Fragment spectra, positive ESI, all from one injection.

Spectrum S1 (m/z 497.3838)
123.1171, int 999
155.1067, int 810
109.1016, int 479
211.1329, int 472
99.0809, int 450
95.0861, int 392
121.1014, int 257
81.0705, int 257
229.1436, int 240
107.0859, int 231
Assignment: Tentative composition C29H53O6+. Confidence 0.66. RT = 655 s.
Peak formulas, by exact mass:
  81.0705: C6H9+
  95.0861: C7H11+
  99.0809: C6H11O+
  107.0859: C8H11+
  109.1016: C8H13+
  121.1014: C9H13+
  123.1171: C9H15+
  155.1067: C9H15O2+
  211.1329: C12H19O3+
  229.1436: C12H21O4+

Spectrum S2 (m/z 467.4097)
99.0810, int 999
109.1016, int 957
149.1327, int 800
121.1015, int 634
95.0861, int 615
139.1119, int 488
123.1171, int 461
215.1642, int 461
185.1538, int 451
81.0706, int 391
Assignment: Likely formula C29H54O4 ([M+H]+, ion C29H55O4+). Confidence 0.80. RT = 658 s.
Peak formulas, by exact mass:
  81.0706: C6H9+
  95.0861: C7H11+
  99.0810: C6H11O+
  109.1016: C8H13+
  121.1015: C9H13+
  123.1171: C9H15+
  139.1119: C9H15O+
  149.1327: C11H17+
  185.1538: C11H21O2+
  215.1642: C12H23O3+
Possible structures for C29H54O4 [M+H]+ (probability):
  0.08 9-[(Z)-tetradec-9-enoyl]oxypentadecanoic acid, CCCCC=CCCCCCCCC(=O)OC(CCCCCC)CCCCCCCC(=O)O
  0.06 FAHFA 5:0/24:1, CCCCCCCCCCC=CCCCC(CCCCCCCC(=O)O)OC(=O)CCCC
  0.06 9-[(Z)-pentadec-10-enoyl]oxytetradecanoic acid, CCCCC=CCCCCCCCCC(=O)OC(CCCCC)CCCCCCCC(=O)O
  0.05 CCCCCCCCC=CCCCCCCCC(=O)OC(CCCCCC)CCCC(=O)O (in silico)
  0.04 9-heptanoyloxydocos-13-enoic acid, CCCCCCCCC=CCCCC(CCCCCCCC(=O)O)OC(=O)CCCCCC
  0.71 other

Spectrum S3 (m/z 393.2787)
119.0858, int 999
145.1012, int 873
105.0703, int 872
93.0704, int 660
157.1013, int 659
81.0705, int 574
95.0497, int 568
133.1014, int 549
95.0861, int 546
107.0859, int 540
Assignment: Likely formula C27H36O2 ([M+H]+, ion C27H37O2+). Class: Prenol lipids. Confidence 0.75. RT = 652 s.
Peak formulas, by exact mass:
  81.0705: C6H9+
  93.0704: C7H9+
  95.0497: C6H7O+
  95.0861: C7H11+
  105.0703: C8H9+
  107.0859: C8H11+
  119.0858: C9H11+
  133.1014: C10H13+
  145.1012: C11H13+
  157.1013: C12H13+
Possible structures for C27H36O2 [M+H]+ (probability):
  0.37 3-hydroxy-10'-apo-alpha-carotenal, CC(C=CC=O)=CC=CC=C(C)C=CC=C(C)C=CC1C(C)=CC(O)CC1(C)C
  0.63 other

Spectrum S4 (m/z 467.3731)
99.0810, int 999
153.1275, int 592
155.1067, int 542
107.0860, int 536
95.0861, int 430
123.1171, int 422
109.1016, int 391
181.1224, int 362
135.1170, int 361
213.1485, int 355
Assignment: Tentative composition C28H51O5+. Confidence 0.83. RT = 654 s.
Peak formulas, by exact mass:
  95.0861: C7H11+
  99.0810: C6H11O+
  107.0860: C8H11+
  109.1016: C8H13+
  123.1171: C9H15+
  135.1170: C10H15+
  153.1275: C10H17O+
  155.1067: C9H15O2+
  181.1224: C11H17O2+
  213.1485: C12H21O3+

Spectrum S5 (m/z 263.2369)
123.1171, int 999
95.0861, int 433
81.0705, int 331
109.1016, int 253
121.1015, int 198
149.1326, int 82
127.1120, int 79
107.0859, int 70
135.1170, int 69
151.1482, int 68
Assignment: Composition C18H31O+; not identified further. Class: Prenol lipids. Confidence 0.99. RT = 655 s.
Peak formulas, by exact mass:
  81.0705: C6H9+
  95.0861: C7H11+
  107.0859: C8H11+
  109.1016: C8H13+
  121.1015: C9H13+
  123.1171: C9H15+
  127.1120: C8H15O+
  135.1170: C10H15+
  149.1326: C11H17+
  151.1482: C11H19+

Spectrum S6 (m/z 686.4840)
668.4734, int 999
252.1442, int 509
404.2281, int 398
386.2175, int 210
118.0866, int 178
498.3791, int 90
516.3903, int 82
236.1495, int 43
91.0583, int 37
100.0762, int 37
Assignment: Tentative composition C37H68NO10+. Confidence 0.66. RT = 652 s.
Peak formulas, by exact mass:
  118.0866: C5H12NO2+
  236.1495: C10H22NO5+
  252.1442: C10H22NO6+
  386.2175: C19H32NO7+
  404.2281: C19H34NO8+
  498.3791: C28H52NO6+
  516.3903: C28H54NO7+
  668.4734: C37H66NO9+ loss of H2O

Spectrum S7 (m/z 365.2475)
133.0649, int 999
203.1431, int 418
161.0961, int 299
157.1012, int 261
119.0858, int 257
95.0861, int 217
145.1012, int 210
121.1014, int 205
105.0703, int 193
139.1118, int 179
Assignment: Likely formula C25H32O2 ([M+H]+, ion C25H33O2+). Confidence 0.99. RT = 654 s.
Peak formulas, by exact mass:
  95.0861: C7H11+
  105.0703: C8H9+
  119.0858: C9H11+
  121.1014: C9H13+
  133.0649: C9H9O+
  139.1118: C9H15O+
  145.1012: C11H13+
  157.1012: C12H13+
  161.0961: C11H13O+
  203.1431: C14H19O+
Possible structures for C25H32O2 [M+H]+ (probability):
  0.09 CC(C=O)=CC=CC=C(C)C=CC=C(C)C=CC1=C(C)C(=O)CCC1(C)C (in silico)
  0.04 CC(C=CC1=C(O)CCCC1(C)C)=CC=CC(C)=Cc1ccc(O)c(C)c1
  0.87 other

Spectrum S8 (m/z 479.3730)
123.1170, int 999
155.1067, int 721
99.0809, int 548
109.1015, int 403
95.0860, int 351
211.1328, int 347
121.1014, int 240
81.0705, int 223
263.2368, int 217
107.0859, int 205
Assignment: Composition C29H51O5+; not identified further. Confidence 0.97. RT = 656 s.
Peak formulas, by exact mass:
  81.0705: C6H9+
  95.0860: C7H11+
  99.0809: C6H11O+
  107.0859: C8H11+
  109.1015: C8H13+
  121.1014: C9H13+
  123.1170: C9H15+
  155.1067: C9H15O2+
  211.1328: C12H19O3+
  263.2368: C18H31O+

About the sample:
Source given for the study: environmental samples
Mass spectrometer: Q Exactive
Preparation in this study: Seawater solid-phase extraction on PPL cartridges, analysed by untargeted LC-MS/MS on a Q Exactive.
Material: coastal sea water DOM
Extract: PPL solid-phase extraction
Title: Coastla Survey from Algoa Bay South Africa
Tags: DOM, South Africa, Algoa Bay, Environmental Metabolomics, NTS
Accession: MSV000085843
